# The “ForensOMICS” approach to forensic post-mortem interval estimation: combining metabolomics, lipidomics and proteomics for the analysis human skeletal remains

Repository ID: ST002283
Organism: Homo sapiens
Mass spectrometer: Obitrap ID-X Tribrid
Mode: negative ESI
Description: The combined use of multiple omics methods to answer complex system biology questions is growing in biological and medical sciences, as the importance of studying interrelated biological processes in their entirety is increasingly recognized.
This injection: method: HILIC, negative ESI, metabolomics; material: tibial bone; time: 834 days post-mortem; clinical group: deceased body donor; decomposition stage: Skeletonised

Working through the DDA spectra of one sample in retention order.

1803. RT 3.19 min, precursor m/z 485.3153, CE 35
116.050,60 "C8H6N-"
132.045,18 "C8H6NO-"
144.045,5 "C9H6NO-"
340.263,11 "C23H34NO-"
368.258,100 "C24H34NO2-"
485.315,83 "C32H41N2O2- precursor"
The ion is C32H41N2O2-. Likely class: Indoles and derivatives. (p = 0.97)

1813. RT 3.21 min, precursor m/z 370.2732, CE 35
68.995,1
70.943,1
112.985,2
116.050,20 "C8H6N-"
144.044,3 "C9H6NO-"
155.073,1
173.047,2
302.718,1
324.268,11 "C23H34N-"
352.263,3 "C24H34NO-"
370.273,100 "C24H36NO2- precursor"
Ion formula probably C24H36NO2-. (p = 0.80)

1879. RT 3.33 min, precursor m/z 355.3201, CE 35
157.053,8
219.083,4
309.314,44 "C21H41O-"
334.100,4
355.320,100 "C22H43O3- precursor"
The ion is C22H43O3-. Likely class: Fatty Acyls. (p = 0.92)

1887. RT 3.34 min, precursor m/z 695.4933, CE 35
116.071,4 "C5H10NO2-"
130.086,4
168.113,5 "C8H14N3O-"
186.123,4 "C8H16N3O2-"
254.247,3
323.268,3
406.341,28 "C24H44N3O2-"
411.259,6 "C20H35N4O5-"
424.352,30 "C24H46N3O3-"
454.362,15 "C25H48N3O4-"
649.487,100 "C36H65N4O6-"
The ion is C37H67N4O8-. (p = 0.90)

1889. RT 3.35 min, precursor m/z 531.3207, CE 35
116.050,9 "C8H6N-"
132.045,100 "C8H6NO-"
352.263,6 "C24H34NO-"
368.258,23 "C24H34NO2-"
485.316,26 "C32H41N2O2-"
The ion is C33H43N2O4-. Another ion of the same compound would help confirm this. (p = 0.95)

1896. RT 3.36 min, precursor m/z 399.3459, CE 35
65.970,1
72.993,4 "C2HO3-"
75.008,7 "C2H3O3-"
149.830,1
165.974,1
259.941,1
302.819,1
323.331,2 "C22H43O-"
353.341,1 "C23H45O2-"
399.346,100 "C24H47O4- precursor"
The ion is C24H47O4-. (p = 0.96)

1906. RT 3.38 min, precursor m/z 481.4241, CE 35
419.424,38 "C29H55O-"
437.435,1
463.414,17 "C30H55O3-"
481.424,100 "C30H57O4- precursor"
Likely formula C30H58O4 ([M-H]-, ion C30H57O4-). Likely class: Fatty Acyls. (p = 0.98)

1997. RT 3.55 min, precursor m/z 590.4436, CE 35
79.957,1
80.965,1 "HO3S-"
317.214,1 "C17H33O3S-"
332.224,1 "C17H34NO3S-"
333.209,5 "C17H33O4S-"
350.235,6 "C17H36NO4S-"
378.230,1 "C18H36NO5S-"
590.444,100 "C32H64NO6S- precursor"
Likely formula C32H65NO6S ([M-H]-, ion C32H64NO6S-). Likely class: Fatty Acyls. (p = 0.98).
Structure candidates for C32H65NO6S [M-H]-, most likely first: 0.44 CC(C)CCCCCCCCCCCC(O)C(CS(=O)(=O)O)NC(=O)C(O)CCCCCCCCCCC(C)C | 0.23 CCCCCCCCCCCCCCC(O)C(CS(=O)(=O)O)NC(=O)C(O)CCCCCCCCCCCCC | 0.33 something else
